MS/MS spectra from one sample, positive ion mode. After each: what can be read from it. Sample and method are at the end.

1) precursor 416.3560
57.0714 ... 6 C4H9+ | 107.0503 ... 31 C7H7O+ | 133.0659 ... 31 C9H9O+ | 146.9711 ... 5 | 147.0815 ... 28 C10H11O+ | 175.0173 ... 5 | 201.1079 ... 6 | 210.1871 ... 100 C13H24NO+ | 216.0146 ... 6 | 219.1766 ... 17 C15H23O+ | 269.1933 ... 9 | 287.2031 ... 74 C19H27O2+ | 304.2292 ... 54 C19H30NO2+ | 360.2932 ... 34 C23H38NO2+ loss of C4H8 | 416.3567 ... 18 C27H46NO2+ precursor
Interpretation: The ion is C27H46NO2+. Confidence 0.97. Elutes at 6.4 min.

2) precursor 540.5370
57.0709 ... 10 C4H9+ | 69.0709 ... 2 C5H9+ | 70.0661 ... 7 C4H8N+ | 71.0866 ... 7 C5H11+ | 81.0708 ... 2 C6H9+ | 83.0864 ... 2 C6H11+ | 85.1022 ... 4 C6H13+ | 88.0766 ... 15 C4H10NO+ | 89.0607 ... 8 | 95.0864 ... 1 | 97.1019 ... 2 | 102.0921 ... 11 C5H12NO+ | 133.0866 ... 3 | 256.2639 ... 40 C16H34NO+ | 274.2743 ... 3 C16H36NO2+ | 283.2639 ... 23 C18H35O2+ | 284.2956 ... 22 C18H38NO+ | 302.3062 ... 2 C18H40NO2+ | 311.2952 ... 35 C20H39O2+ | 327.2022 ... 2 | 523.4203 ... 3 | 540.5363 ... 100 C34H70NO3+ precursor
Interpretation: The ion is C34H70NO3+. Confidence 0.99. Elutes at 6.4 min.

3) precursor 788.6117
57.0709 ... 23 C4H9+ | 69.0711 ... 5 C5H9+ | 71.0865 ... 30 C5H11+ | 73.0657 ... 12 C4H9O+ | 83.0865 ... 5 C6H11+ | 85.1022 ... 19 C6H13+ | 87.0449 ... 12 C4H7O2+ | 89.0606 ... 100 C4H9O2+ | 97.1021 ... 8 C7H13+ | 117.0918 ... 7 C6H13O2+ | 133.0864 ... 39 C6H13O3+ | 177.1129 ... 21 C8H17O4+ | 221.1381 ... 4 | 313.3110 ... 4 C20H41O2+ | 331.9427 ... 4 | 357.3380 ... 6 C22H45O3+ | 466.8358 ... 4 | 699.6655 ... 4 | 762.6958 ... 4 | 771.5864 ... 41 C40H83O13+ loss of NH3 | 788.6123 ... 91 C40H86NO13+ precursor
Interpretation: Likely formula C40H82O13 ([M+NH4]+, ion C40H86NO13+). Confidence 0.96. Elutes at 6.5 min.
Possible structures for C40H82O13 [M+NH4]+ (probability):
  CCCCCCCCCCCCCCCCOCCOCCOCCOCCOCCOCCOCCOCCOCCOCCOCCOCCO: 0.30
  other: 0.70

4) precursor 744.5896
57.0713 ... 24 C4H9+ | 69.0712 ... 5 C5H9+ | 71.0869 ... 26 C5H11+ | 73.0662 ... 10 C4H9O+ | 83.0868 ... 5 C6H11+ | 85.1026 ... 18 C6H13+ | 87.0455 ... 10 C4H7O2+ | 89.0610 ... 100 C4H9O2+ | 97.1024 ... 5 C7H13+ | 117.0922 ... 5 C6H13O2+ | 133.0870 ... 37 C6H13O3+ | 177.1139 ... 10 C8H17O4+ | 727.5614 ... 19 C38H79O12+ loss of NH3 | 744.5893 ... 47 C38H82NO12+ precursor
Interpretation: Likely formula C38H78O12 ([M+NH4]+, ion C38H82NO12+). Confidence 0.97. Elutes at 6.5 min.
Possible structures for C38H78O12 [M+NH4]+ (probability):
  CCCCCCCCCCCCCCCCOCCOCCOCCOCCOCCOCCOCCOCCOCCOCCOCCO: 0.44
  other: 0.56

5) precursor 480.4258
57.0707 ... 33 C4H9+ | 71.0863 ... 30 C5H11+ | 73.0655 ... 6 C4H9O+ | 83.0862 ... 4 | 85.1019 ... 19 C6H13+ | 87.0446 ... 3 | 89.0602 ... 100 | 97.1018 ... 5 C7H13+ | 101.0966 ... 4 C6H13O+ | 133.0858 ... 31 | 145.1224 ... 4 | 177.1120 ... 8 | 239.1484 ... 11 C10H23O6+ | 313.3112 ... 3 | 463.3987 ... 57 C26H55O6+ loss of NH3 | 480.4259 ... 18 C26H58NO6+ precursor
Interpretation: Likely formula C26H54O6 ([M+NH4]+, ion C26H58NO6+). Confidence 0.98. Elutes at 6.5 min.
Possible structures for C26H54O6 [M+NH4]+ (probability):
  2-[2-[2-[2-(2-hexadecoxyethoxy)ethoxy]ethoxy]ethoxy]ethanol, CCCCCCCCCCCCCCCCOCCOCCOCCOCCOCCO: 0.48
  other: 0.52

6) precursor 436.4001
57.0708 ... 37 C4H9+ | 69.0709 ... 4 | 71.0863 ... 31 C5H11+ | 73.0656 ... 12 C4H9O+ | 85.1018 ... 20 C6H13+ | 89.0603 ... 100 | 97.1019 ... 5 C7H13+ | 99.1172 ... 3 | 101.0967 ... 12 C6H13O+ | 107.0707 ... 7 C4H11O3+ | 133.0860 ... 31 | 145.1227 ... 10 C8H17O2+ | 177.1128 ... 8 | 189.1482 ... 5 C10H21O3+ | 195.1227 ... 18 C8H19O5+ | 251.1852 ... 11 C12H27O5+ | 257.2463 ... 4 | 363.3095 ... 7 C20H43O5+ loss of C4H11N | 404.4883 ... 4 | 419.3727 ... 77 C24H51O5+ loss of NH3 | 436.4008 ... 16 C24H54NO5+ precursor
Interpretation: Likely formula C24H50O5 ([M+NH4]+, ion C24H54NO5+). Class: Organooxygen compounds. Confidence 0.92. Elutes at 6.6 min.
Possible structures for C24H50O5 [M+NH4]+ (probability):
  2-[2-[2-(2-hexadecoxyethoxy)ethoxy]ethoxy]ethanol, CCCCCCCCCCCCCCCCOCCOCCOCCOCCO: 0.49
  other: 0.51

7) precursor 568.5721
57.0714 ... 10 C4H9+ | 58.0667 ... 2 | 59.0506 ... 2 C3H7O+ | 62.0593 ... 1 | 69.0713 ... 3 C5H9+ | 70.0665 ... 8 | 71.0869 ... 7 C5H11+ | 83.0872 ... 3 C6H11+ | 85.1026 ... 5 C6H13+ | 88.0772 ... 18 | 89.0611 ... 6 | 95.0872 ... 3 C7H11+ | 102.0927 ... 16 | 109.1031 ... 2 C8H13+ | 129.1074 ... 2 | 214.2007 ... 2 | 283.2656 ... 23 C18H35O2+ | 284.2971 ... 37 C18H38NO+ | 284.3261 ... 2 | 302.3087 ... 4 C18H40NO2+ | 311.2975 ... 36 C20H39O2+ | 312.3293 ... 25 C20H42NO+ | 497.0665 ... 2 | 551.4567 ... 4 | 568.5715 ... 100 C36H74NO3+ precursor
Interpretation: The ion is C36H74NO3+. Confidence 0.99. Elutes at 6.6 min.

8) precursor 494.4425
57.0350 ... 8 C3H5O+ | 57.0713 ... 100 C4H9+ | 58.0665 ... 7 | 59.0506 ... 55 C3H7O+ | 71.0870 ... 83 C5H11+ | 85.1026 ... 49 C6H13+ | 89.0611 ... 22 | 97.1033 ... 5 | 99.1181 ... 7 C7H15+ | 117.0927 ... 11 C6H13O2+ | 234.9775 ... 6 | 239.1529 ... 7 | 270.3184 ... 18 C18H40N+ | 285.2819 ... 14 | 442.4411 ... 5 | 459.3540 ... 5 | 477.4199 ... 26 C27H57O6+ loss of NH3
Interpretation: Likely formula C27H56O6 ([M+NH4]+, ion C27H60NO6+). Class: Organooxygen compounds. Confidence 0.97. Elutes at 6.7 min.
Possible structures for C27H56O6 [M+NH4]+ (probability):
  CCCCCCCCCCCCOCC(C)OCC(C)OCC(C)OCC(C)OCC(C)O (in silico): 0.19
  CCCCCCCCCCCCOC(C)COC(C)COC(C)COC(C)COC(C)CO: 0.12
  other: 0.69

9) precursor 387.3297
57.0714 ... 7 C4H9+ | 67.0557 ... 24 C5H7+ | 69.0713 ... 8 C5H9+ | 71.0869 ... 9 C5H11+ | 79.0557 ... 16 C6H7+ | 81.0714 ... 34 C6H9+ | 83.0870 ... 9 C6H11+ | 91.0555 ... 6 C7H7+ | 93.0714 ... 17 C7H9+ | 95.0869 ... 35 C7H11+ | 97.1026 ... 9 C7H13+ | 105.0715 ... 14 C8H9+ | 107.0870 ... 68 C8H11+ | 109.1028 ... 14 C8H13+ | 119.0874 ... 8 C9H11+ | 121.1028 ... 14 C9H13+ | 123.1178 ... 7 C9H15+ | 131.0867 ... 5 C10H11+ | 133.1028 ... 12 C10H13+ | 135.1185 ... 15 C10H15+ | 147.1178 ... 10 C11H15+ | 149.1337 ... 8 C11H17+ | 159.1176 ... 5 C12H15+ | 173.1349 ... 5 | 229.1988 ... 5 | 341.3242 ... 16 C25H41+ loss of CH2O2 | 369.3199 ... 10 C26H41O+ loss of H2O | 387.3297 ... 100 C26H43O2+ precursor
Interpretation: The ion is C26H43O2+. Confidence 0.99. Elutes at 6.7 min.

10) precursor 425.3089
67.0556 ... 9 C5H7+ | 69.0713 ... 21 C5H9+ | 79.0554 ... 7 C6H7+ | 81.0712 ... 100 C6H9+ | 83.0869 ... 4 C6H11+ | 93.0712 ... 13 C7H9+ | 95.0868 ... 48 C7H11+ | 97.1026 ... 5 C7H13+ | 107.0866 ... 14 C8H11+ | 109.1024 ... 29 C8H13+ | 119.0869 ... 4 C9H11+ | 121.1024 ... 17 C9H13+ | 123.1181 ... 14 C9H15+ | 135.1180 ... 12 C10H15+ | 137.0609 ... 4 C8H9O2+ | 137.1336 ... 11 C10H17+ | 141.0559 ... 10 C7H9O3+ | 149.1337 ... 16 C11H17+ | 163.1496 ... 6 C12H19+ | 167.0716 ... 77 C9H11O3+ | 177.1654 ... 5 C13H21+ | 181.0876 ... 5 C10H13O3+ | 207.1032 ... 11 C12H15O3+ | 215.1087 ... 4 C14H15O2+ | 233.1197 ... 5 C14H17O3+ | 259.2444 ... 4 C19H31+ | 275.1669 ... 5 C17H23O3+ | 425.3077 ... 10 C28H41O3+ precursor
Interpretation: Likely formula C28H40O3 ([M+H]+, ion C28H41O3+). Class: Prenol lipids. Confidence 0.92. Elutes at 6.7 min.
Possible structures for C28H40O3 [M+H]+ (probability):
  COC1=CC(=O)C(C)=C(CC=C(C)CCC=C(C)CCC=C(C)CCC=C(C)C)C1=O: 0.45
  COC1=CC(=O)C(CC=C(C)CCC=C(C)CCC=C(C)CCC=C(C)C)=C(C)C1=O (in silico): 0.03
  other: 0.52

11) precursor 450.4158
57.0344 ... 8 C3H5O+ | 57.0708 ... 90 C4H9+ | 59.0500 ... 41 C3H7O+ | 71.0864 ... 100 C5H11+ | 83.0862 ... 6 C6H11+ | 85.1018 ... 58 C6H13+ | 89.0601 ... 15 | 99.1175 ... 8 C7H15+ | 111.1174 ... 5 C8H15+ | 117.0912 ... 15 C6H13O2+ | 127.1486 ... 9 C9H19+ | 176.8526 ... 5 | 183.2106 ... 12 C13H27+ | 203.9302 ... 5 | 241.2536 ... 8 C16H33O+ | 299.2956 ... 14 | 335.9231 ... 5 | 426.0038 ... 7 | 433.3885 ... 49 C25H53O5+ loss of NH3
Interpretation: Likely formula C25H52O5 ([M+NH4]+, ion C25H56NO5+). Confidence 0.92. Elutes at 6.8 min.
Possible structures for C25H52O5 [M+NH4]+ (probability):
  CCCCCCCCCCCCCOCC(C)OCC(C)OCC(C)OCC(C)O (in silico): 0.19
  other: 0.81

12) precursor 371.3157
55.0551 ... 13 C4H7+ | 57.0707 ... 26 C4H9+ | 71.0863 ... 35 C5H11+ | 83.0498 ... 16 C5H7O+ | 91.9678 ... 3 | 101.0601 ... 78 C5H9O2+ | 111.0444 ... 76 C6H7O2+ | 129.0547 ... 100 C6H9O3+ | 147.0652 ... 78 C6H11O4+ | 241.1796 ... 6 C14H25O3+ | 259.1909 ... 6 C14H27O4+
Interpretation: Level 2: Di(2-ethylhexyl) adipate | C22H42O4 | [M+H]+ | C(CCCC(=O)OCC(CC)CCCC)C(=O)OCC(CC)CCCC. Elutes at 6.8 min.

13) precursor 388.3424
55.0553 ... 10 C4H7+ | 57.0708 ... 25 C4H9+ | 71.0864 ... 27 C5H11+ | 83.0499 ... 14 C5H7O+ | 101.0602 ... 71 C5H9O2+ | 111.0444 ... 59 C6H7O2+ | 129.0547 ... 100 C6H9O3+ | 147.0652 ... 100 C6H11O4+ | 184.8893 ... 9 | 241.1794 ... 13 | 259.1907 ... 20 C14H27O4+ | 371.3168 ... 13 C22H43O4+ loss of NH3
Interpretation: C22H42O4, seen as [M+NH4]+; assigned to Di(2-ethylhexyl) adipate, CCCCC(CC)COC(=O)CCCCC(=O)OCC(CC)CCCC. Confidence 0.91. Elutes at 6.8 min.
Possible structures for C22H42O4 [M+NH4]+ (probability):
  Di(2-ethylhexyl) adipate, CCCCC(CC)COC(=O)CCCCC(=O)OCC(CC)CCCC: 0.91
  other: 0.09

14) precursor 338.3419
55.0551 ... 14 C4H7+ | 57.0708 ... 20 C4H9+ | 67.0551 ... 6 C5H7+ | 69.0707 ... 35 C5H9+ | 71.0864 ... 15 C5H11+ | 81.0706 ... 13 C6H9+ | 83.0863 ... 26 C6H11+ | 85.1018 ... 11 C6H13+ | 93.0706 ... 7 C7H9+ | 95.0860 ... 13 C7H11+ | 97.0651 ... 9 C6H9O+ | 97.1015 ... 24 C7H13+ | 100.0761 ... 9 C5H10NO+ | 107.0857 ... 10 C8H11+ | 109.1017 ... 9 C8H13+ | 111.0808 ... 5 C7H11O+ | 111.1170 ... 11 C8H15+ | 114.0918 ... 6 C6H12NO+ | 121.1016 ... 7 C9H13+ | 125.0962 ... 5 C8H13O+ | 135.1163 ... 7 C10H15+ | 139.1119 ... 3 C9H15O+ | 149.1325 ... 7 C11H17+ | 163.1483 ... 6 C12H19+ | 214.1527 ... 3 | 303.3034 ... 7 C22H39+ loss of H2O + NH3 | 321.3160 ... 20 C22H41O+ loss of NH3 | 338.3414 ... 100 C22H44NO+ precursor
Interpretation: Lipid FA 22:1 amide (C22H43NO, [M+H]+), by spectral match. Elutes at 6.8 min.

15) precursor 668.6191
57.0708 ... 12 C4H9+ | 69.0707 ... 4 | 71.0863 ... 10 C5H11+ | 81.0706 ... 3 | 83.0861 ... 5 C6H11+ | 85.1018 ... 6 C6H13+ | 95.0860 ... 6 C7H11+ | 97.1016 ... 4 | 283.2629 ... 100 C18H35O2+ | 311.2942 ... 89 C20H39O2+ | 668.6185 ... 60 C41H82NO5+ precursor
Interpretation: Ion formula probably C41H82NO5+. Elutes at 6.8 min.

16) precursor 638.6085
57.0708 ... 12 C4H9+ | 67.0551 ... 3 | 69.0706 ... 5 C5H9+ | 71.0864 ... 10 C5H11+ | 83.0863 ... 3 | 85.1018 ... 7 C6H13+ | 95.0862 ... 4 C7H11+ | 97.1019 ... 3 | 283.2631 ... 93 C18H35O2+ | 311.2943 ... 85 C20H39O2+ | 638.6077 ... 100 C40H80NO4+ precursor
Interpretation: The ion is C40H80NO4+. Confidence 0.95. Elutes at 6.8 min.

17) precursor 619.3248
71.0864 ... 3 | 149.0236 ... 80 C8H5O3+ | 161.0595 ... 3 | 207.0655 ... 62 | 247.0580 ... 5 C11H12NaO5+ | 319.1918 ... 4 | 341.1727 ... 3 | 359.1835 ... 10 C19H28NaO5+ | 507.1987 ... 7 C27H32NaO8+ | 619.3246 ... 100 C35H48NaO8+ precursor
Interpretation: Likely formula C35H48O8 ([M+Na]+, ion C35H48NaO8+). Confidence 0.95. Elutes at 6.8 min.
Possible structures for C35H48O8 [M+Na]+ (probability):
  CC(C)CCCCCOC(=O)c1ccccc1C(=O)OCC(C)OC(=O)c1ccccc1C(=O)OCCCCCC(C)C: 0.13
  CCCCC(CC)COC(=O)c1ccccc1C(=O)OCC(C)OC(=O)c1ccccc1C(=O)OCC(CC)CCCC (in silico): 0.05
  other: 0.82

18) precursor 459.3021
57.0709 ... 31 C4H9+ | 91.9693 ... 3 | 95.0497 ... 8 | 147.1172 ... 4 C11H15+ | 159.0215 ... 4 | 235.0520 ... 89 C12H12O3P+ | 291.1145 ... 77 C16H20O3P+ | 347.1771 ... 100 C20H28O3P+ | 403.2398 ... 40 C24H36O3P+ loss of C4H8 | 459.3074 ... 18 C28H44O3P+ precursor
Interpretation: The ion is C28H44O3P+. Class: Benzene and substituted derivatives. Confidence 0.98. Elutes at 6.9 min.

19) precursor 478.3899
67.0552 ... 21 C5H7+ | 69.0707 ... 25 C5H9+ | 81.0706 ... 97 C6H9+ | 91.9693 ... 13 | 93.0707 ... 34 C7H9+ | 95.0861 ... 100 C7H11+ | 105.0703 ... 24 C8H9+ | 107.0861 ... 41 C8H11+ | 109.1016 ... 59 C8H13+ | 119.0858 ... 38 C9H11+ | 121.1015 ... 56 C9H13+ | 123.1172 ... 25 C9H15+ | 133.1013 ... 12 C10H13+ | 135.1173 ... 33 C10H15+ | 137.1327 ... 20 C10H17+ | 145.1015 ... 16 C11H13+ | 147.1170 ... 30 C11H15+ | 149.1328 ... 43 C11H17+ | 159.1171 ... 22 C12H15+ | 161.1324 ... 30 C12H17+ | 163.1486 ... 18 C12H19+ | 173.1324 ... 16 C13H17+ | 189.1646 ... 13 C14H21+ | 203.1795 ... 17 C15H23+ | 215.1798 ... 14 C16H23+ | 217.1945 ... 28 C16H25+ | 341.3199 ... 14 C25H41+ | 401.3418 ... 23 C27H45O2+ loss of C2H7NO2
Interpretation: Likely formula C29H48O4 ([M+NH4]+, ion C29H52NO4+). Confidence 0.98. Elutes at 6.9 min.

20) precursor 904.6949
69.0709 ... 3 | 71.0865 ... 26 C5H11+ | 73.0657 ... 11 C4H9O+ | 83.0864 ... 5 C6H11+ | 85.1021 ... 20 C6H13+ | 87.0449 ... 12 C4H7O2+ | 89.0605 ... 100 C4H9O2+ | 97.1021 ... 6 C7H13+ | 111.1178 ... 3 | 117.0916 ... 8 C6H13O2+ | 133.0864 ... 32 C6H13O3+ | 177.1127 ... 11 C8H17O4+ | 887.6674 ... 13 C46H95O15+ loss of NH3 | 904.6943 ... 54 C46H98NO15+ precursor
Interpretation: Likely formula C46H94O15 ([M+NH4]+, ion C46H98NO15+). Confidence 0.94. Elutes at 7.0 min.
Possible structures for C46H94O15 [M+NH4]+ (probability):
  CCCCCCCCCCCCCCCCCCOCCOCCOCCOCCOCCOCCOCCOCCOCCOCCOCCOCCOCCOCCO: 0.49
  other: 0.51

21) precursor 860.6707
71.0863 ... 26 C5H11+ | 73.0655 ... 12 C4H9O+ | 85.1018 ... 19 C6H13+ | 87.0446 ... 9 C4H7O2+ | 89.0603 ... 100 C4H9O2+ | 97.1018 ... 7 C7H13+ | 107.0709 ... 4 C4H11O3+ | 117.0913 ... 10 C6H13O2+ | 133.0858 ... 33 C6H13O3+ | 177.1124 ... 9 C8H17O4+ | 297.3166 ... 3 | 441.2986 ... 19 C28H41O4+ | 442.2978 ... 22 C27H40NO4+ | 715.4911 ... 4 | 843.6388 ... 22 C44H91O14+ loss of NH3 | 860.6654 ... 56 C44H94NO14+ precursor
Interpretation: The ion is C44H94NO14+. Confidence 0.99. Elutes at 7.0 min.

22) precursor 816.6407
57.0708 ... 36 C4H9+ | 69.0707 ... 8 C5H9+ | 71.0864 ... 38 C5H11+ | 73.0656 ... 10 C4H9O+ | 83.0863 ... 4 C6H11+ | 85.1019 ... 17 C6H13+ | 87.0448 ... 14 C4H7O2+ | 89.0604 ... 100 C4H9O2+ | 97.1018 ... 5 C7H13+ | 107.0711 ... 4 | 111.1168 ... 3 | 117.0914 ... 4 | 133.0862 ... 31 C6H13O3+ | 177.1126 ... 14 C8H17O4+ | 341.3407 ... 7 C22H45O2+ | 799.6106 ... 20 C42H87O13+ loss of NH3 | 816.6394 ... 67 C42H90NO13+ precursor
Interpretation: Likely formula C42H86O13 ([M+NH4]+, ion C42H90NO13+). Confidence 0.97. Elutes at 7.0 min.
Possible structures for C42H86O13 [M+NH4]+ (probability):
  CCCCCCCCCCCCCCCCCCOCCOCCOCCOCCOCCOCCOCCOCCOCCOCCOCCOCCO: 0.49
  other: 0.51

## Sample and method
Mass spectrometer: LTQ Orbitrap
Preparation in this study: Pure compounds in plates analysed by LC-MS/MS on an LTQ Orbitrap.
Run type: standard
Method: LTQ Orbitrap, LC-MS/MS
Material: pure plant-derived natural compounds
Project: MSMS-Chooser-[PF076-STDS-01]
